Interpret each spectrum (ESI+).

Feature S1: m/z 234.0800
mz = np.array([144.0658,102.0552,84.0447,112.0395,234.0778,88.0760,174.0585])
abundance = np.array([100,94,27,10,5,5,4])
Fragment formulas: 144.0658 C6H10NO3+, 102.0552 C4H8NO2+. C9H16NO4S+; most likely C9H15NO4S as [M+H]+. No structure assigned. Estimated probability 0.87. Eluted at 2.2 min.

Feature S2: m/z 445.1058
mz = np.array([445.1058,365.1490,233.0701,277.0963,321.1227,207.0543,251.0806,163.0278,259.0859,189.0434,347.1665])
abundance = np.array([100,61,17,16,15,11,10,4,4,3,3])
No confident match or formula. Eluted at 2.7 min.

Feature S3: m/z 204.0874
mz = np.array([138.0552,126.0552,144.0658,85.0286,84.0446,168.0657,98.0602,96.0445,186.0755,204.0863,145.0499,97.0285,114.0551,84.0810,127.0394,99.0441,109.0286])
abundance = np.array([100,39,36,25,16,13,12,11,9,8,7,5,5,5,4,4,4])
Losses: H4O2 (two waters) to 168.0657. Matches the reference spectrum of N-acetylglucosamine. Formula C8H15NO6, ion [M+H-H2O]+, structure CC(O)=NC1C(O)OC(CO)C(O)C1O. The isomer N-Acetyl-D-Mannosamine (CC(=O)NC(C=O)C(O)C(O)C(O)CO) fits about as well. Eluted at 0.9 min.

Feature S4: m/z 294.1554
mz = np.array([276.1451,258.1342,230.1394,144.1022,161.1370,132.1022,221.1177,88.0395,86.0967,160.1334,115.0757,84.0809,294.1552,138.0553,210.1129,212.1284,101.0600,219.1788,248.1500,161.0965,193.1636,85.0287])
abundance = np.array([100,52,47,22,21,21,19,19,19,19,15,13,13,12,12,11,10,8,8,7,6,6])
Fragment formulas: 276.1451 C12H22NO6+, 258.1342 C12H20NO5+. C12H24NO7+; most likely C12H23NO7 as [M+H]+. No structure assigned. Estimated probability 0.99. Eluted at 1.0 min.

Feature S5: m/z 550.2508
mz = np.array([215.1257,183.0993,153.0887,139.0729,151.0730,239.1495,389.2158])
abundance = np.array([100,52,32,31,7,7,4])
Not annotated. Eluted at 1.7 min.

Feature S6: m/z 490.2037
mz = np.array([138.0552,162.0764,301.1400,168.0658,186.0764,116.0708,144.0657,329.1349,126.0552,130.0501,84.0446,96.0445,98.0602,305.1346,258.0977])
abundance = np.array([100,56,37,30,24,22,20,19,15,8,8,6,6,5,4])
Peaks explained: 301.1400 C13H21N2O6+, 186.0764 C8H12NO4+, 168.0658 C8H10NO3+, 162.0764 C6H12NO4+, 138.0552 C7H8NO2+, 116.0708 C5H10NO2+. C20H32N3O11+; most likely C20H31N3O11 as [M+H]+. No structure assigned. Estimated probability 0.90. Eluted at 3.6 min.
Candidates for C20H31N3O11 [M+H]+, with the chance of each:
  COC(=O)CCC(NC(=O)C(C)NC(=O)C(C)OC1C(O)C2COC(O2)C1NC(C)=O)C(=O)O (in silico) (0.13)
  something else (0.87)

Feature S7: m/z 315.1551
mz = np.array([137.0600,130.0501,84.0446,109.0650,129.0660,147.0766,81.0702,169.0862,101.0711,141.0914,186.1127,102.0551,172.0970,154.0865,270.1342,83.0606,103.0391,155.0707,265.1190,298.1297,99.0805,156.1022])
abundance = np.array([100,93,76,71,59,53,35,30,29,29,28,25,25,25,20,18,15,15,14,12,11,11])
Assigned ions: 147.0766 C5H11N2O3+, 137.0600 C8H9O2+, 130.0501 C5H8NO3+, 129.0660 C5H9N2O2+, 109.0650 C7H9O+, 84.0446 C4H6NO+. C14H23N2O6+; most likely C14H22N2O6 as [M+H]+. No structure assigned. Estimated probability 0.94. Eluted at 3.8 min.

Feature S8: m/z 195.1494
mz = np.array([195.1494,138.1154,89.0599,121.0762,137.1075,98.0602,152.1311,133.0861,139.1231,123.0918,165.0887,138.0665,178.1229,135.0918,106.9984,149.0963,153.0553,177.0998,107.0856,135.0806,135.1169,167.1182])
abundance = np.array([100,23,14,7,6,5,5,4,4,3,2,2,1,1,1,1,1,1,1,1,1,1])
Peaks explained: 139.1231 C8H15N2+, 137.1075 C8H13N2+, 121.0762 C7H9N2+, 98.0602 C5H8NO+. Ion formula C11H19N2O+; adduct and structure open. Estimated probability 0.91. Eluted at 2.2 min.

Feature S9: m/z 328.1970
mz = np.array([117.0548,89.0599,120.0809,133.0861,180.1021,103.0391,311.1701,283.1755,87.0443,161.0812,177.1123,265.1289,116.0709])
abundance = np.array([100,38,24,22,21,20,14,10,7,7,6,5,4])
Assigned ions: 180.1021 C10H14NO2+, 117.0548 C5H9O3+, 103.0391 C4H7O3+, 89.0599 C4H9O2+. Ion formula C13H30NO8+; adduct and structure open. Estimated probability 1.00. Eluted at 3.1 min.

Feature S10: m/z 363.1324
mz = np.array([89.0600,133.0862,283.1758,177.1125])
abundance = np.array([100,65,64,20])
Ion formula C12H27O10S+; adduct and structure open. Another ion of the same compound would help confirm this. Estimated probability 0.94. Eluted at 2.5 min.

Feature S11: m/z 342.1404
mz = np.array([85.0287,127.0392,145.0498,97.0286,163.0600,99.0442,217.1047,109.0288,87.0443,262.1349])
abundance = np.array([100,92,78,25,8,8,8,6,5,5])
Assigned ions: 145.0498 C6H9O4+, 127.0392 C6H7O3+, 97.0286 C5H5O2+, 85.0287 C4H5O2+. C12H24NO10+; most likely C12H20O10 as [M+NH4]+. No structure assigned. Estimated probability 0.99. Eluted at 0.9 min.
Candidates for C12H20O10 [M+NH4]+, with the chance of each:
  bis-fructose 2',1:2,1'-dianhydride, OCC1OC2(COC3(CO2)OC(CO)C(O)C3O)C(O)C1O (0.11)
  OCC1OC(O)C(O)C(O)C1OC1OC2COC(C2O)C1O (0.10)
  OCC1OC2OCC3(OCC(O)C(O)C3O)OC2C(O)C1O (0.10)
  OCC1OC2OC3C(OC(CO)C(O)C3O)OC2C(O)C1O (0.10)
  OCC1OC2OCC3(OC(CO)C(O)C3O)OC2C(O)C1O (0.09)
  something else (0.50)

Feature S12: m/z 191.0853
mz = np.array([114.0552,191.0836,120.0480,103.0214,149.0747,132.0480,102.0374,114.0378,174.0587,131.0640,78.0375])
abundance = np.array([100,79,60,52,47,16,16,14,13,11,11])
Not annotated. Eluted at 1.3 min.

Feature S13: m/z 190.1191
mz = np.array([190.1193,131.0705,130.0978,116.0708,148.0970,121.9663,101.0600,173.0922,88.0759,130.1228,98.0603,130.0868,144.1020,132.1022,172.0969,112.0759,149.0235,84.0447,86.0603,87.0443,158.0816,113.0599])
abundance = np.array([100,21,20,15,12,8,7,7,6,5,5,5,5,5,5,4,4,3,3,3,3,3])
Peaks explained: 148.0970 C6H14NO3+, 131.0705 C6H11O3+, 130.0978 C5H12N3O+, 116.0708 C5H10NO2+. C7H16N3O3+; most likely C7H15N3O3 as [M+H]+. No structure assigned. Estimated probability 0.73. Eluted at 0.9 min.

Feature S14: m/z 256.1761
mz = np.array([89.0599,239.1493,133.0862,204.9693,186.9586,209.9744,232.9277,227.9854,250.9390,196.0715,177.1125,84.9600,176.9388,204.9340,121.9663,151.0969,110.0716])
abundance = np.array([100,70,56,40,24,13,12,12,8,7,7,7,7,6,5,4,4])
Ion formula C10H26NO6+; adduct and structure open. Another ion of the same compound would help confirm this. Estimated probability 0.91. Eluted at 0.8 min.

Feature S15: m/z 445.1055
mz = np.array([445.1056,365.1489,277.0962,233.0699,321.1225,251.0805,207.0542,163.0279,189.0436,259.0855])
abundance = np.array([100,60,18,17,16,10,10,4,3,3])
Unassigned. Eluted at 2.8 min.

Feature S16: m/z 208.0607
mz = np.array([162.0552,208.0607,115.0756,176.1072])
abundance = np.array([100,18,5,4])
C10H10NO4+; most likely C10H9NO4 as [M+H]+. No structure assigned. Estimated probability 0.92. Eluted at 3.1 min.
Candidates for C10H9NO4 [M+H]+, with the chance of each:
  2-(6-hydroxy-2-oxo-1,3-dihydroindol-3-yl)acetic acid, O=C(O)CC1C(=O)Nc2cc(O)ccc21 (0.08)
  2-(7-hydroxy-2-oxo-1,3-dihydroindol-3-yl)acetic acid, O=C(O)CC1C(=O)Nc2c(O)cccc21 (0.07)
  2-(5-hydroxy-2-oxo-1,3-dihydroindol-3-yl)acetic acid, O=C(O)CC1C(=O)Nc2ccc(O)cc21 (in silico) (0.05)
  something else (0.80)

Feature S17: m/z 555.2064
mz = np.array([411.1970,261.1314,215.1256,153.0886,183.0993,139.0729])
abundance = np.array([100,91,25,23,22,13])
Unknown. Eluted at 1.8 min.

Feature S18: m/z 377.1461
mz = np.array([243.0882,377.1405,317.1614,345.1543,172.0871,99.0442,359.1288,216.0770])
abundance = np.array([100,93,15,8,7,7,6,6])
Fragment formulas: 243.0882 C12H11N4O2+, 216.0770 C11H10N3O2+, 172.0871 C10H10N3+, 99.0442 C5H7O2+. Tentative: Riboflavin (C17H20N4O6, [M+H]+), n1(CC(O)C(O)C(O)CO)c2nc(=O)[nH]c(=O)c-2nc2cc(C)c(C)cc21, or a close isomer. Eluted at 3.8 min.

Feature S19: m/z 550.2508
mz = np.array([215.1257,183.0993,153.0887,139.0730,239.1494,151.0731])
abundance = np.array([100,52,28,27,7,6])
No confident match or formula. Eluted at 1.8 min.

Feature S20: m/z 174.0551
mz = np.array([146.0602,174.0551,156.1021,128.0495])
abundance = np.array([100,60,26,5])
Main product ions: 146.0602 C9H8NO+, 128.0495 C9H6N+. C10H8NO2+; most likely C10H7NO2 as [M+H]+. No structure assigned. Estimated probability 0.96. Eluted at 2.8 min.
Candidates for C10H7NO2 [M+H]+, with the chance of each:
  2-quinolinecarboxylic acid, O=C(O)c1ccc2ccccc2n1 (0.47)
  something else (0.53)

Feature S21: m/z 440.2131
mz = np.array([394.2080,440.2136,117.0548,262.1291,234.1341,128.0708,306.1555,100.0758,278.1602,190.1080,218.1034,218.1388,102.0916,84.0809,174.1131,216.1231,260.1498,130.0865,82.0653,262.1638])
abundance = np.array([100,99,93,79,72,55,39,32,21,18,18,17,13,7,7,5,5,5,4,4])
Main product ions: 394.2080 C17H32NO9+, 262.1291 C11H20NO6+, 234.1341 C10H20NO5+, 117.0548 C5H9O3+. Ion formula C18H34NO11+; adduct and structure open. Likely class: Carboxylic acids and derivatives. Estimated probability 0.93. Eluted at 3.5 min.

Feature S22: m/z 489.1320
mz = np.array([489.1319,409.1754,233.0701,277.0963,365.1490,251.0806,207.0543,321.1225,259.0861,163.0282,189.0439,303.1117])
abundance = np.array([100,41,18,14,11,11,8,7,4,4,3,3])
Unknown. Eluted at 3.1 min.

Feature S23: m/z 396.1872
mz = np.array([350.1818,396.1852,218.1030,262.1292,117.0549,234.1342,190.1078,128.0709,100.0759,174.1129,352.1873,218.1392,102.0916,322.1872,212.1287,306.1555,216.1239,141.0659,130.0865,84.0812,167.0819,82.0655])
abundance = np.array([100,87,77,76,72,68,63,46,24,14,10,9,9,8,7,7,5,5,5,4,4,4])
Fragments: 350.1818 C15H28NO8+, 218.1030 C9H16NO5+. Ion formula C16H30NO10+; adduct and structure open. Estimated probability 0.99. Eluted at 3.2 min.

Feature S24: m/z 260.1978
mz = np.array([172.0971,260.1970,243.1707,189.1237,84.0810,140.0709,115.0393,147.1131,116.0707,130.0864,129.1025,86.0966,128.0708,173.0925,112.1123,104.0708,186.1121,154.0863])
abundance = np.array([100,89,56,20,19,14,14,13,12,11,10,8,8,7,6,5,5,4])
Fragment formulas: 243.1707 C12H23N2O3+, 189.1237 C8H17N2O3+, 172.0971 C8H14NO3+, 140.0709 C7H10NO2+, 115.0393 C5H7O3+, 84.0810 C5H10N+. C12H26N3O3+; most likely C12H25N3O3 as [M+H]+. No structure assigned. Estimated probability 0.83. Eluted at 0.9 min.
Candidates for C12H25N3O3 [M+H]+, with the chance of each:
  N1-glutarylspermidine, NCCCCNCCCNC(=O)CCCC(=O)O (0.12)
  something else (0.88)

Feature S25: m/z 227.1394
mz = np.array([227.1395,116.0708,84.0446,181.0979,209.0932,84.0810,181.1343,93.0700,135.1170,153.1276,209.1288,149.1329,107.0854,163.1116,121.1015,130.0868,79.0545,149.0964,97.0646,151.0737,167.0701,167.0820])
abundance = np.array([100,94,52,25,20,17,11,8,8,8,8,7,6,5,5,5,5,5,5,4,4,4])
Peaks explained: 181.0979 C9H13N2O2+, 116.0708 C5H10NO2+, 84.0446 C4H6NO+. C11H19N2O3+; most likely C11H18N2O3 as [M+H]+. No structure assigned. Estimated probability 0.87. Eluted at 1.7 min.

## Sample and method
Source given for the study: environmental samples
MS platform: Q Exactive
This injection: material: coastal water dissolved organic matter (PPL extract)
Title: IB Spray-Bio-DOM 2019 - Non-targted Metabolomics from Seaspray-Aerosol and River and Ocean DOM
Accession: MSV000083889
